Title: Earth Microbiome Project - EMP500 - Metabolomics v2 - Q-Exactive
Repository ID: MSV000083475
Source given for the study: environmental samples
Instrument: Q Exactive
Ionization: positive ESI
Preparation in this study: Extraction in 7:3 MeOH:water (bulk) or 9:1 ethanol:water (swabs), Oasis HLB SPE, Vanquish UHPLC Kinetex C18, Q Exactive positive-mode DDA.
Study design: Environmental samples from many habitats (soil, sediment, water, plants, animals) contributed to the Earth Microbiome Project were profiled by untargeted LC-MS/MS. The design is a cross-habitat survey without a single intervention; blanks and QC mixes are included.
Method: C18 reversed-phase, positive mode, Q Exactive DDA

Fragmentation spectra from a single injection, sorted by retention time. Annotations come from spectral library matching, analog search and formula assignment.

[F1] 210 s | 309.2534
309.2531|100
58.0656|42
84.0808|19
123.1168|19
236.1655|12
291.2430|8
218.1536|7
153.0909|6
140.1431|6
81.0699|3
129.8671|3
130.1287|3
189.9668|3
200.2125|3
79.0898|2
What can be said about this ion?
Ion C18H33N2O2+, likely [M+H]+ of C18H32N2O2; structure open. (p = 0.78).
Peaks: 58.0656 = C3H8N+ | 81.0699 = C6H9+ | 84.0808 = C5H10N+ | 123.1168 = C9H15+ | 140.1431 = C9H18N+ | 153.0909 = C9H13O2+ | 291.2430 = C18H31N2O+ (H2O lost) | 309.2531 = C18H33N2O2+ precursor

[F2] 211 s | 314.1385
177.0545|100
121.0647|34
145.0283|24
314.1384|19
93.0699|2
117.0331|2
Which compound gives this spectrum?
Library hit: feruloyltyramine; C18H19NO4; [M+H]+; COc1cc(C=CC(=O)NCCc2ccc(O)cc2)ccc1O. Compound class: Phenols.
Peaks: 93.0699 = C7H9+ | 117.0331 = C8H5O+ | 121.0647 = C8H9O+ from *CCc1ccc(O)cc1 | 145.0283 = C9H5O2+ | 177.0545 = C10H9O3+ feruloyl acylium | 314.1384 = C18H20NO4+ precursor

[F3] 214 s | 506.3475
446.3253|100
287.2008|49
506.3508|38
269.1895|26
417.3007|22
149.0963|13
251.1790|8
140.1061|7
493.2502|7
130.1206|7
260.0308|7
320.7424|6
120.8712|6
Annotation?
Tentative composition C29H48NO6+. (p = 0.76).
Peaks: 140.1061 = C8H14NO+ | 149.0963 = C10H13O+ | 251.1790 = C19H23+ | 269.1895 = C19H25O+ | 287.2008 = C19H27O2+ | 417.3007 = C26H41O4+ (C3H7NO2 lost) | 446.3253 = C27H44NO4+ (C2H4O2 lost) | 506.3508 = C29H48NO6+ precursor

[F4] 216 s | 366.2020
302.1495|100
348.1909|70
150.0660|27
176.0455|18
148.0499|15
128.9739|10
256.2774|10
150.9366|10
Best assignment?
Ion C18H28N3O5+, likely [M+H]+ of C18H27N3O5; structure open. (p = 0.84).
Peaks: 148.0499 = C7H6N3O+ | 150.0660 = C7H8N3O+ | 176.0455 = C8H6N3O2+ | 302.1495 = C16H20N3O3+ (C2H8O2 lost) | 348.1909 = C18H26N3O4+ (H2O lost)

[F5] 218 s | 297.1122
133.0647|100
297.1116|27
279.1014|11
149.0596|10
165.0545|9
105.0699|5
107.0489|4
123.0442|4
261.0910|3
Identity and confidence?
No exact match. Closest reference: Enterolactone, O=C1OCC(Cc2cccc(O)c2)C1Cc1cccc(O)c1 ([M+H-H2O]+ 281.1172), shifted by +15.9949 (+O). Ion formula C18H17O4+. Probably an extra oxygen (hydroxylated or oxidized form); the site is not known.
Peaks: 105.0699 = C8H9+ | 107.0489 = C7H7O+ | 123.0442 = C7H7O2+ | 133.0647 = C9H9O+ | 149.0596 = C9H9O2+ | 165.0545 = C9H9O3+ | 261.0910 = C18H13O2+ (2 H2O lost) | 279.1014 = C18H15O3+ (H2O lost) | 297.1116 = C18H17O4+ precursor

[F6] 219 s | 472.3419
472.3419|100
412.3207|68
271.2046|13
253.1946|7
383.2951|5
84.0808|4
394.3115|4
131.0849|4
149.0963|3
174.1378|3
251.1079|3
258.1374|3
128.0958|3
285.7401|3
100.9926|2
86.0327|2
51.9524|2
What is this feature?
The ion is C29H46NO4+. Class: Steroids and steroid derivatives. (p = 1.00).
Peaks: 84.0808 = C5H10N+ | 131.0849 = C10H11+ | 149.0963 = C10H13O+ | 253.1946 = C19H25+ | 271.2046 = C19H27O+ | 383.2951 = C26H39O2+ (C3H7NO2 lost) | 412.3207 = C27H42NO2+ (C2H4O2 lost) | 472.3419 = C29H46NO4+ precursor

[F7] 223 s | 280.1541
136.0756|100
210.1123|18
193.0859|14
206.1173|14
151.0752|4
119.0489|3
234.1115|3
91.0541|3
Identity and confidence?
The ion is C15H22NO4+. Class: Carboxylic acids and derivatives. (p = 1.00).
Peaks: 136.0756 = C8H10NO+ | 151.0752 = C9H11O2+ | 193.0859 = C11H13O3+ (C4H9NO lost) | 206.1173 = C12H16NO2+ (C3H6O2 lost) | 210.1123 = C11H16NO3+ (C4H6O lost)

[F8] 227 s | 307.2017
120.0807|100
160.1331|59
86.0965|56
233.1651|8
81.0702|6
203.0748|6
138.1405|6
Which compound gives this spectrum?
Ion C17H27N2O3+, likely [M+H]+ of C17H26N2O3; structure open. Class: Carboxylic acids and derivatives. (p = 0.97).
Chance of each structure for C17H26N2O3 [M+H]+: CCOC(=O)C(CC(C)C)NC(=O)C(N)Cc1ccccc1 (in silico): 0.20 | none of these: 0.80
Peaks: 81.0702 = C6H9+ | 86.0965 = C5H12N+ | 120.0807 = C8H10N+ | 160.1331 = C8H18NO2+ | 233.1651 = C14H21N2O+ (C3H6O2 lost)

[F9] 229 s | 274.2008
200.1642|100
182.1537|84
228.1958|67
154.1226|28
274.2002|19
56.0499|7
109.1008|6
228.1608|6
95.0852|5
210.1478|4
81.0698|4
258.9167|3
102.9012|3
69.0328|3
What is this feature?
Ion C14H28NO4+, likely [M+H]+ of C14H27NO4; structure open. Class: Carboxylic acids and derivatives. (p = 0.99).
Peaks: 56.0499 = C3H6N+ | 95.0852 = C7H11+ | 109.1008 = C8H13+ | 154.1226 = C9H16NO+ | 182.1537 = C11H20NO+ (C3H8O3 lost) | 200.1642 = C11H22NO2+ (C3H6O2 lost) | 228.1958 = C13H26NO2+ (CH2O2 lost) | 274.2002 = C14H28NO4+ precursor

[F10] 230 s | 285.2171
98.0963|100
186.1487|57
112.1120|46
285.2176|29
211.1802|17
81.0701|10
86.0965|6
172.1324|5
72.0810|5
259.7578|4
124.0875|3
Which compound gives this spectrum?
The ion is C15H29N2O3+. Class: Carboxylic acids and derivatives. (p = 0.91).
Peaks: 72.0810 = C4H10N+ | 81.0701 = C6H9+ | 86.0965 = C5H12N+ | 98.0963 = C6H12N+ | 112.1120 = C7H14N+ | 172.1324 = C9H18NO2+ | 186.1487 = C10H20NO2+ (C5H9NO lost) | 211.1802 = C12H23N2O+ (C3H6O2 lost) | 285.2176 = C15H29N2O3+ precursor

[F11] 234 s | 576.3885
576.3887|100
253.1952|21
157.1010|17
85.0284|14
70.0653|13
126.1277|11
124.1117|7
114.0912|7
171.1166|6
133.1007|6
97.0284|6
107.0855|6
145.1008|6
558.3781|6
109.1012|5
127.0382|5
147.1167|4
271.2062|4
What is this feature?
The ion is C33H54NO7+. Class: Steroids and steroid derivatives. (p = 1.00).
Peaks: 70.0653 = C4H8N+ | 85.0284 = C4H5O2+ | 97.0284 = C5H5O2+ | 107.0855 = C8H11+ | 109.1012 = C8H13+ | 114.0912 = C6H12NO+ | 124.1117 = C8H14N+ | 126.1277 = C8H16N+ | 127.0382 = C6H7O3+ | 133.1007 = C10H13+ | 145.1008 = C11H13+ | 147.1167 = C11H15+ | 157.1010 = C12H13+ | 171.1166 = C13H15+ | 253.1952 = C19H25+ | 271.2062 = C19H27O+ | 558.3781 = C33H52NO6+ (H2O lost) | 576.3887 = C33H54NO7+ precursor

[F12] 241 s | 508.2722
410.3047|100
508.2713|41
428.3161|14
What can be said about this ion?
The ion is C27H42NO6S+. Class: Steroids and steroid derivatives. (p = 0.92).
Peaks: 410.3047 = C27H40NO2+ (H2O4S lost) | 428.3161 = C27H42NO3+ (SO3 lost) | 508.2713 = C27H42NO6S+ precursor

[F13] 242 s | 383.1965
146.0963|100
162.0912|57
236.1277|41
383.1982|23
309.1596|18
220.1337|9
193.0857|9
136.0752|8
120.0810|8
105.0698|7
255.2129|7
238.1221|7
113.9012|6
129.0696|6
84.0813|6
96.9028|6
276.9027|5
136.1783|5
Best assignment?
The ion is C22H27N2O4+. Class: Carboxylic acids and derivatives. (p = 0.99).
Peaks: 84.0813 = C5H10N+ | 105.0698 = C8H9+ | 120.0810 = C8H10N+ | 129.0696 = C10H9+ | 136.0752 = C8H10NO+ | 146.0963 = C10H12N+ | 162.0912 = C10H12NO+ | 193.0857 = C11H13O3+ | 220.1337 = C13H18NO2+ | 236.1277 = C13H18NO3+ | 238.1221 = C16H16NO+ | 309.1596 = C19H21N2O2+ (C3H6O2 lost) | 383.1982 = C22H27N2O4+ precursor

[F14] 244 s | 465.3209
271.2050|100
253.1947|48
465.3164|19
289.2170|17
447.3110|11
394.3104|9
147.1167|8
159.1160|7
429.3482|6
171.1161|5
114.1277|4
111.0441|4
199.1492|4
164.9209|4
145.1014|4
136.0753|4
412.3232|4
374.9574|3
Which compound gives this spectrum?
Ion C27H45O6+, likely [M+H]+ of C27H44O6; structure open. (p = 0.91).
Peaks: 111.0441 = C6H7O2+ | 145.1014 = C11H13+ | 147.1167 = C11H15+ | 159.1160 = C12H15+ | 171.1161 = C13H15+ | 253.1947 = C19H25+ | 271.2050 = C19H27O+ | 447.3110 = C27H43O5+ (H2O lost) | 465.3164 = C27H45O6+ precursor

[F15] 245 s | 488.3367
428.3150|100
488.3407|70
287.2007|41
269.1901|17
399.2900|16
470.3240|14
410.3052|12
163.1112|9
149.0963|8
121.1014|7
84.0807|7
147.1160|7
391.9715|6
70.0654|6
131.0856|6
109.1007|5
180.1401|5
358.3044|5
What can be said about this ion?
Unknown.

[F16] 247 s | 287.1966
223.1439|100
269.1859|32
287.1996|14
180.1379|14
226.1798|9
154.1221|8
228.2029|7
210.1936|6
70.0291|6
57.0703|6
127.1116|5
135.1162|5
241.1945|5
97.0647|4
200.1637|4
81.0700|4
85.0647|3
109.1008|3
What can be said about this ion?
Tentative composition C14H27N2O4+. This ion alone may not settle the call. (p = 0.63).
Peaks: 57.0703 = C4H9+ | 70.0291 = C3H4NO+ | 81.0700 = C6H9+ | 97.0647 = C6H9O+ | 127.1116 = C8H15O+ | 135.1162 = C10H15+ | 154.1221 = C9H16NO+ | 180.1379 = C11H18NO+ | 200.1637 = C11H22NO2+ (C3H5NO2 lost) | 223.1439 = C12H19N2O2+ (C2H8O2 lost) | 226.1798 = C13H24NO2+ (CH3NO2 lost) | 269.1859 = C14H25N2O3+ (H2O lost) | 287.1996 = C14H27N2O4+ precursor

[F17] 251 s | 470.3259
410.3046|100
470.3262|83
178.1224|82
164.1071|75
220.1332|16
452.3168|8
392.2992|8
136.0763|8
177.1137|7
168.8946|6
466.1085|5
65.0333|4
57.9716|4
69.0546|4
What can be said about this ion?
Tentative composition C29H44NO4+. (p = 0.71).
Peaks: 136.0763 = C8H10NO+ | 164.1071 = C10H14NO+ | 178.1224 = C11H16NO+ | 220.1332 = C13H18NO2+ | 410.3046 = C27H40NO2+ (C2H4O2 lost) | 452.3168 = C29H42NO3+ (H2O lost) | 470.3262 = C29H44NO4+ precursor

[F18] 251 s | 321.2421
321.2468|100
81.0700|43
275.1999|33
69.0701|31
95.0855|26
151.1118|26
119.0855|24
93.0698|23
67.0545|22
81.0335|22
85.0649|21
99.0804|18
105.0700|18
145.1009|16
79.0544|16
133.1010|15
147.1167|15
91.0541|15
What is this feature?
[M+H]+ of C20H32O3. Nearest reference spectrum 5-(1,2,4a,5-tetramethyl-7-oxo-3,4,8,8a-tetrahydro-2H-naphthalen-1-yl)-3-methylpentanoic acid, CC1=CC(=O)CC2C1(C)CCC(C)C2(C)CCC(C)CC(=O)O; the fit is partial, so an isomer is as likely. Class: Lipids and lipid-like molecules / Prenol lipids.
Peaks: 67.0545 = C5H7+ | 69.0701 = C5H9+ | 79.0544 = C6H7+ | 81.0700 = C6H9+ | 85.0649 = C5H9O+ | 91.0541 = C7H7+ | 93.0698 = C7H9+ | 95.0855 = C7H11+ | 105.0700 = C8H9+ | 119.0855 = C9H11+ | 133.1010 = C10H13+ | 145.1009 = C11H13+ | 147.1167 = C11H15+ | 151.1118 = C10H15O+

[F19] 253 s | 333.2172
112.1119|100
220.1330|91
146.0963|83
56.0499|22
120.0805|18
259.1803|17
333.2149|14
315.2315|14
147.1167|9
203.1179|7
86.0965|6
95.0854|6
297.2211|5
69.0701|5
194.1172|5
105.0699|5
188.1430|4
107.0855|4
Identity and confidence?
Ion C19H29N2O3+, likely [M+H]+ of C19H28N2O3; structure open. Class: Carboxylic acids and derivatives. (p = 0.92).
Chance of each structure for C19H28N2O3 [M+H]+: CCOC(=O)C(Cc1ccccc1)N1C(=O)C(CC(C)C)NC1C (in silico): 0.12 | none of these: 0.88
Peaks: 56.0499 = C3H6N+ | 69.0701 = C5H9+ | 86.0965 = C5H12N+ | 95.0854 = C7H11+ | 105.0699 = C8H9+ | 112.1119 = C7H14N+ | 120.0805 = C8H10N+ | 146.0963 = C10H12N+ | 147.1167 = C11H15+ | 194.1172 = C11H16NO2+ | 203.1179 = C12H15N2O+ | 220.1330 = C13H18NO2+ | 259.1803 = C16H23N2O+ (C3H6O2 lost) | 333.2149 = C19H29N2O3+ precursor

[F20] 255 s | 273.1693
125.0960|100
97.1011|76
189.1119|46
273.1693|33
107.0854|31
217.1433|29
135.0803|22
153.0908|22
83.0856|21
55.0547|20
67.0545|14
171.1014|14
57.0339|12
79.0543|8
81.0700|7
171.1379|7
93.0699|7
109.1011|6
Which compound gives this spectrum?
Ion C14H25O5+, likely [M+H]+ of C14H24O5; structure open. (p = 0.83).
Peaks: 55.0547 = C4H7+ | 57.0339 = C3H5O+ | 67.0545 = C5H7+ | 79.0543 = C6H7+ | 81.0700 = C6H9+ | 83.0856 = C6H11+ | 93.0699 = C7H9+ | 97.1011 = C7H13+ | 107.0854 = C8H11+ | 109.1011 = C8H13+ | 125.0960 = C8H13O+ | 135.0803 = C9H11O+ | 153.0908 = C9H13O2+ | 171.1014 = C9H15O3+ | 171.1379 = C10H19O2+ | 189.1119 = C9H17O4+ (C5H8O lost) | 217.1433 = C11H21O4+ (C3H4O lost) | 273.1693 = C14H25O5+ precursor

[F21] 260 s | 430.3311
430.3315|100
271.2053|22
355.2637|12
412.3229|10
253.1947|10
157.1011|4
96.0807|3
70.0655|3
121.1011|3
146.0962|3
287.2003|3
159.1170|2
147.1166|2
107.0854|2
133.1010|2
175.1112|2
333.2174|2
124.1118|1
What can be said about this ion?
Ion C27H44NO3+, likely [M+H]+ of C27H43NO3; structure open. Class: Steroids and steroid derivatives. (p = 0.92).
Chance of each structure for C27H43NO3 [M+H]+: CC1CCC2(NC1)OC1CC3C4CC=C5CC(O)CCC5(C)C4C(O)CC3(C)C1C2C: 0.07 | CC1CCC2(OC3CC4C5CC=C6CC(O)CCC6(C)C5CCC4(C)C3C2C)N(O)C1: 0.07 | CC1CCC2(NC1)OC1CC3C4C(O)C=C5CC(O)CCC5(C)C4CCC3(C)C1C2C: 0.07 | none of these: 0.79
Peaks: 70.0655 = C4H8N+ | 96.0807 = C6H10N+ | 107.0854 = C8H11+ | 124.1118 = C8H14N+ | 133.1010 = C10H13+ | 146.0962 = C10H12N+ | 147.1166 = C11H15+ | 157.1011 = C12H13+ | 159.1170 = C12H15+ | 175.1112 = C12H15O+ | 253.1947 = C19H25+ | 271.2053 = C19H27O+ | 287.2003 = C19H27O2+ | 355.2637 = C24H35O2+ (C3H9NO lost) | 430.3315 = C27H44NO3+ precursor

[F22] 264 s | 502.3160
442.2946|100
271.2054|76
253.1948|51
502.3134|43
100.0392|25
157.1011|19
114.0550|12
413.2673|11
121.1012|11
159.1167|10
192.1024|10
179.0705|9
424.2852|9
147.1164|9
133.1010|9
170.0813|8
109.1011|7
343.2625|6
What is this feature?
The ion is C29H44NO6+. Class: Steroids and steroid derivatives. (p = 0.99).
Peaks: 100.0392 = C4H6NO2+ | 109.1011 = C8H13+ | 114.0550 = C5H8NO2+ | 133.1010 = C10H13+ | 147.1164 = C11H15+ | 157.1011 = C12H13+ | 159.1167 = C12H15+ | 170.0813 = C8H12NO3+ | 179.0705 = C10H11O3+ | 192.1024 = C11H14NO2+ | 253.1948 = C19H25+ | 271.2054 = C19H27O+ | 343.2625 = C23H35O2+ | 413.2673 = C26H37O4+ (C3H7NO2 lost) | 424.2852 = C27H38NO3+ (C2H6O3 lost) | 442.2946 = C27H40NO4+ (C2H4O2 lost) | 502.3134 = C29H44NO6+ precursor

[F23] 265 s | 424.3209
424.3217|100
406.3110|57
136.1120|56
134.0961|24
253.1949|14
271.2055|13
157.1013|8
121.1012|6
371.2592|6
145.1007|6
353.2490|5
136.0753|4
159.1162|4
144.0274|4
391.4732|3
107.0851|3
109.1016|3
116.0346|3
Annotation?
The ion is C28H42NO2+. Class: Steroids and steroid derivatives. (p = 0.99).
Peaks: 107.0851 = C8H11+ | 109.1016 = C8H13+ | 134.0961 = C9H12N+ | 136.0753 = C8H10NO+ | 136.1120 = C9H14N+ | 145.1007 = C11H13+ | 157.1013 = C12H13+ | 159.1162 = C12H15+ | 253.1949 = C19H25+ | 271.2055 = C19H27O+ | 406.3110 = C28H40NO+ (H2O lost) | 424.3217 = C28H42NO2+ precursor

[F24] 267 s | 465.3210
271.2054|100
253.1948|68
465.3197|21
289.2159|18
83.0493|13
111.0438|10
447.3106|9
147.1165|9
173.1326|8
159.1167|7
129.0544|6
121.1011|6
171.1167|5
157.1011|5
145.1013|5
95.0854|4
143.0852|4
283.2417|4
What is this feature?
The ion is C27H45O6+. (p = 0.99).
Peaks: 83.0493 = C5H7O+ | 95.0854 = C7H11+ | 111.0438 = C6H7O2+ | 129.0544 = C6H9O3+ | 143.0852 = C11H11+ | 145.1013 = C11H13+ | 147.1165 = C11H15+ | 157.1011 = C12H13+ | 159.1167 = C12H15+ | 171.1167 = C13H15+ | 173.1326 = C13H17+ | 253.1948 = C19H25+ | 271.2054 = C19H27O+ | 283.2417 = C21H31+ | 289.2159 = C19H29O2+ | 447.3106 = C27H43O5+ (H2O lost) | 465.3197 = C27H45O6+ precursor

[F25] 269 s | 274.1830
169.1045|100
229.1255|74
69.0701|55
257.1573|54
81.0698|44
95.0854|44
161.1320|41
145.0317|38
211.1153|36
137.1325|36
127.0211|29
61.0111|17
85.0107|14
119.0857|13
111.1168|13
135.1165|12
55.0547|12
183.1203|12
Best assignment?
The ion is C14H28NO2S+. (p = 0.93).
Peaks: 55.0547 = C4H7+ | 61.0111 = C2H5S+ | 69.0701 = C5H9+ | 81.0698 = C6H9+ | 85.0107 = C4H5S+ | 95.0854 = C7H11+ | 111.1168 = C8H15+ | 119.0857 = C9H11+ | 127.0211 = C6H7OS+ | 135.1165 = C10H15+ | 137.1325 = C10H17+ | 145.0317 = C6H9O2S+ | 161.1320 = C12H17+ | 169.1045 = C10H17S+ | 183.1203 = C11H19S+ (C3H9NO2 lost) | 211.1153 = C12H19OS+ (C2H9NO lost) | 229.1255 = C12H21O2S+ (C2H7N lost) | 257.1573 = C14H25O2S+ (NH3 lost)

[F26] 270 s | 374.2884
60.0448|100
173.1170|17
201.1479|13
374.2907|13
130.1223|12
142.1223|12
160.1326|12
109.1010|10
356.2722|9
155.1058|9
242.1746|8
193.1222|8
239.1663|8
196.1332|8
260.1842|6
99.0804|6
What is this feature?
The ion is C20H40NO5+. (p = 0.94).
Peaks: 60.0448 = C2H6NO+ | 99.0804 = C6H11O+ | 109.1010 = C8H13+ | 130.1223 = C7H16NO+ | 142.1223 = C8H16NO+ | 155.1058 = C9H15O2+ | 160.1326 = C8H18NO2+ | 173.1170 = C9H17O3+ | 193.1222 = C12H17O2+ | 196.1332 = C11H18NO2+ | 201.1479 = C11H21O3+ | 242.1746 = C13H24NO3+ | 374.2907 = C20H40NO5+ precursor

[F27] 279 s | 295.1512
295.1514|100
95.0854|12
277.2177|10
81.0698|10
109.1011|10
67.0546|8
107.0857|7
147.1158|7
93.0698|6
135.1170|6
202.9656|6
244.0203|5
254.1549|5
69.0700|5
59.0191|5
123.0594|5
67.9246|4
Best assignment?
The ion is C14H24NaO5+. This ion alone may not settle the call. (p = 0.92).
Peaks: 67.0546 = C5H7+ | 69.0700 = C5H9+ | 81.0698 = C6H9+ | 93.0698 = C7H9+ | 95.0854 = C7H11+ | 107.0857 = C8H11+ | 109.1011 = C8H13+ | 135.1170 = C10H15+ | 147.1158 = C11H15+ | 295.1514 = C14H24NaO5+ precursor

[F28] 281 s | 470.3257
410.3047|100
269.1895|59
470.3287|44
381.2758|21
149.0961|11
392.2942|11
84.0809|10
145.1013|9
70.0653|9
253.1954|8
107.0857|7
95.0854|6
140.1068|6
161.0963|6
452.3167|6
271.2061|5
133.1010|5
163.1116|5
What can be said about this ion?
The ion is C29H44NO4+. Class: Steroids and steroid derivatives. (p = 0.97).
Peaks: 70.0653 = C4H8N+ | 84.0809 = C5H10N+ | 95.0854 = C7H11+ | 107.0857 = C8H11+ | 133.1010 = C10H13+ | 140.1068 = C8H14NO+ | 145.1013 = C11H13+ | 149.0961 = C10H13O+ | 161.0963 = C11H13O+ | 163.1116 = C11H15O+ | 253.1954 = C19H25+ | 269.1895 = C19H25O+ | 271.2061 = C19H27O+ | 392.2942 = C27H38NO+ (C2H6O3 lost) | 410.3047 = C27H40NO2+ (C2H4O2 lost) | 452.3167 = C29H42NO3+ (H2O lost) | 470.3287 = C29H44NO4+ precursor

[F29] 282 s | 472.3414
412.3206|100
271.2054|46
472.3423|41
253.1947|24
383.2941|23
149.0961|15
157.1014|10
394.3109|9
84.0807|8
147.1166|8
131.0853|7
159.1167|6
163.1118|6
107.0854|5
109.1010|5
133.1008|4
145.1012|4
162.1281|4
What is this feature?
The ion is C29H46NO4+. Class: Steroids and steroid derivatives. (p = 1.00).
Peaks: 84.0807 = C5H10N+ | 107.0854 = C8H11+ | 109.1010 = C8H13+ | 131.0853 = C10H11+ | 147.1166 = C11H15+ | 149.0961 = C10H13O+ | 157.1014 = C12H13+ | 159.1167 = C12H15+ | 163.1118 = C11H15O+ | 253.1947 = C19H25+ | 271.2054 = C19H27O+ | 383.2941 = C26H39O2+ (C3H7NO2 lost) | 394.3109 = C27H40NO+ (C2H6O3 lost) | 412.3206 = C27H42NO2+ (C2H4O2 lost) | 472.3423 = C29H46NO4+ precursor
